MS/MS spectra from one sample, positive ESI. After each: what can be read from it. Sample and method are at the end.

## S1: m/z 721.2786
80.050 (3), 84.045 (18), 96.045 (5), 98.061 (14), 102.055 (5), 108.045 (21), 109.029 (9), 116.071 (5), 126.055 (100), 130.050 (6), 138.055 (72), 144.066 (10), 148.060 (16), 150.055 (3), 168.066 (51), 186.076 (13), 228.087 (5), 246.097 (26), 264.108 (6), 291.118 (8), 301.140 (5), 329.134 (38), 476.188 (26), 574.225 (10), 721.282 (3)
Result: Likely formula C29H44N4O17 ([M+H]+, ion C29H45N4O17+). Likely class: Carboxylic acids and derivatives. Confidence 0.97. CE 27.5.
Structure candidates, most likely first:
CC(=O)NC1C(OC2C3COC(O3)C(NC(C)=O)C2OC(C)C(=O)NC(C)C(=O)NC(CCC(=O)O)C(=O)O)OC(COC(C)=O)C(O)C1O as [M+H]+ (in silico) 13%
CC(=O)NC1C(OC2C3COC(O3)C(NC(C)=O)C2OC(C)C(=O)NC(C)C(=O)NC(CCC(=O)O)C(=O)O)OC(CO)C(OC(C)=O)C1O as [M+H]+ (in silico) 4%
(DAG)(NAM)-Ae, CC(=O)NC1C(OC2C(CO)OC(O)C(NC(C)=O)C2OC(C)C(=O)NC(C)C(=O)NC(CCC(=O)O)C(=O)O)OC(COC(C)=O)C(O)C1O as [M+H-H2O]+ (in silico) 3%
something else 80%
Annotated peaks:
721.282 C29H45N4O17+ precursor
574.225 C24H36N3O13+
476.188 C19H30N3O11+
301.140 C13H21N2O6+
264.108 C10H18NO7+
246.097 C10H16NO6+
228.087 C10H14NO5+
186.076 C8H12NO4+
168.066 C8H10NO3+
148.060 C5H10NO4+
144.066 C6H10NO3+
138.055 C7H8NO2+
130.050 C5H8NO3+
126.055 C6H8NO2+
116.071 C5H10NO2+
109.029 C6H5O2+
108.045 C6H6NO+
102.055 C4H8NO2+
98.061 C5H8NO+
96.045 C5H6NO+
84.045 C4H6NO+

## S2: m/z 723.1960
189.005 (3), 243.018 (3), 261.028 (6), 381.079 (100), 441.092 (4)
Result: No annotation. CE 27.5.

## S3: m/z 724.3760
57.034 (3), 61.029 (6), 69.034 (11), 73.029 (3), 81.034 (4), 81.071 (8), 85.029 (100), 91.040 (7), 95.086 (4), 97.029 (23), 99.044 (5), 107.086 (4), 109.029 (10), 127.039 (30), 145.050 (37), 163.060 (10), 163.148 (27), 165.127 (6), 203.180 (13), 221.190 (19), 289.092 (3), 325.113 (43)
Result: Likely formula C33H54O16 ([M+NH4]+, ion C33H58NO16+). Confidence 0.91. CE 27.5.
Annotated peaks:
325.113 C12H21O10+
221.190 C15H25O+
203.180 C15H23+
165.127 C11H17O+
163.148 C12H19+
163.060 C6H11O5+
145.050 C6H9O4+
127.039 C6H7O3+
109.029 C6H5O2+
107.086 C8H11+
99.044 C5H7O2+
97.029 C5H5O2+
91.040 C3H7O3+
85.029 C4H5O2+
81.071 C6H9+
69.034 C4H5O+
61.029 C2H5O2+

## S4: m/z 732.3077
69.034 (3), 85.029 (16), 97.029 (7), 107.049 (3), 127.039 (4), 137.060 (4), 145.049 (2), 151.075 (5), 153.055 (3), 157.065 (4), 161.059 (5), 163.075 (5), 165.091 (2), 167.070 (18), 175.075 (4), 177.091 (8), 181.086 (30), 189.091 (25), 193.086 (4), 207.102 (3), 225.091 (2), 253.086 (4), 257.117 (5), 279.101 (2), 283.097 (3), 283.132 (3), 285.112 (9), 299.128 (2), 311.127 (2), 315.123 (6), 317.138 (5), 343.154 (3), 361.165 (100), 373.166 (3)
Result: Likely formula C33H46O17 ([M+NH4]+, ion C33H50NO17+). Likely class: 2-arylbenzofuran flavonoids. Confidence 0.98. CE 27.5.
Annotated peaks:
361.165 C20H25O6+
317.138 C18H21O5+
315.123 C18H19O5+
285.112 C17H17O4+
257.117 C16H17O3+
253.086 C16H13O3+
189.091 C12H13O2+
181.086 C10H13O3+
177.091 C11H13O2+
167.070 C9H11O3+
163.075 C10H11O2+
161.059 C10H9O2+
151.075 C9H11O2+
97.029 C5H5O2+
85.029 C4H5O2+

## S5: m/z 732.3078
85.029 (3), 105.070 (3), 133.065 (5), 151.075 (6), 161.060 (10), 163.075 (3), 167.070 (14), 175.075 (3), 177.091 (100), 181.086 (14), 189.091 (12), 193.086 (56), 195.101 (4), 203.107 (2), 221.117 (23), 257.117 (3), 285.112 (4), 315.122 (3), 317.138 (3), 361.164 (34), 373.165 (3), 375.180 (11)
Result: Likely formula C33H46O17 ([M+NH4]+, ion C33H50NO17+). Likely class: 2-arylbenzofuran flavonoids. Confidence 1.00. CE 27.5.
Annotated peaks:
375.180 C21H27O6+
361.164 C20H25O6+
285.112 C17H17O4+
221.117 C13H17O3+
193.086 C11H13O3+
189.091 C12H13O2+
181.086 C10H13O3+
177.091 C11H13O2+
167.070 C9H11O3+
161.060 C10H9O2+
151.075 C9H11O2+
133.065 C9H9O+

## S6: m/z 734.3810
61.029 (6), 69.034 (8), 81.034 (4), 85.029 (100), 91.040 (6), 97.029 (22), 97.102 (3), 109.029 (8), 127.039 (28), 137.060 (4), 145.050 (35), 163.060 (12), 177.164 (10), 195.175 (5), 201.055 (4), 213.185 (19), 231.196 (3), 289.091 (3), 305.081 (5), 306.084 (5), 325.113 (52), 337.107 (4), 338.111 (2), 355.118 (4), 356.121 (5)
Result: Likely formula C31H56O18 ([M+NH4]+, ion C31H60NO18+). Confidence 0.97. CE 27.5.
Annotated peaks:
355.118 C20H19O6+
325.113 C12H21O10+
305.081 C19H13O4+
213.185 C13H25O2+
195.175 C13H23O+
177.164 C13H21+
163.060 C6H11O5+
145.050 C6H9O4+
137.060 C8H9O2+
127.039 C6H7O3+
109.029 C6H5O2+
97.029 C5H5O2+
91.040 C3H7O3+
85.029 C4H5O2+
81.034 C5H5O+
69.034 C4H5O+
61.029 C2H5O2+

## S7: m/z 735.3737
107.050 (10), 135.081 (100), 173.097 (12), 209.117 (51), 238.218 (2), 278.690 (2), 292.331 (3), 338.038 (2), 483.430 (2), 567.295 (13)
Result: Likely formula C42H54O11 ([M+H]+, ion C42H55O11+). Likely class: Benzene and substituted derivatives. Confidence 0.93. CE 27.5.
Structure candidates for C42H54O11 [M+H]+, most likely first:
CC(C)(c1ccc(OCC(O)CO)cc1)c1ccc(OCC(O)COCC(O)COc2ccc(C(C)(C)c3ccc(OCC(O)CO)cc3)cc2)cc1 (in silico) 20%
CC(C)(c1ccc(OCC(O)CO)cc1)c1ccc(OCC(O)COC(CO)COc2ccc(C(C)(C)c3ccc(OCC(O)CO)cc3)cc2)cc1 12%
something else 68%
Annotated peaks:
567.295 C33H43O8+
209.117 C12H17O3+
173.097 C12H13O+
135.081 C9H11O+
107.050 C7H7O+

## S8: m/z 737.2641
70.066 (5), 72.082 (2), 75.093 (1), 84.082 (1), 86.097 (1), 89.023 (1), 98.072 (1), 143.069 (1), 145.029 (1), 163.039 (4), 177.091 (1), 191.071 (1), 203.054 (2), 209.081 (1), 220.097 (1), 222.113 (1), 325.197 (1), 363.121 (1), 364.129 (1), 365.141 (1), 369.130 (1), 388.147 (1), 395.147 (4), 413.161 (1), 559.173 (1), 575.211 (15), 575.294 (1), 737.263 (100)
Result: No confident match or formula. CE 27.5.

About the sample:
Study organism: Selaginella moellendorffii
Acquired on: Q Exactive
Title: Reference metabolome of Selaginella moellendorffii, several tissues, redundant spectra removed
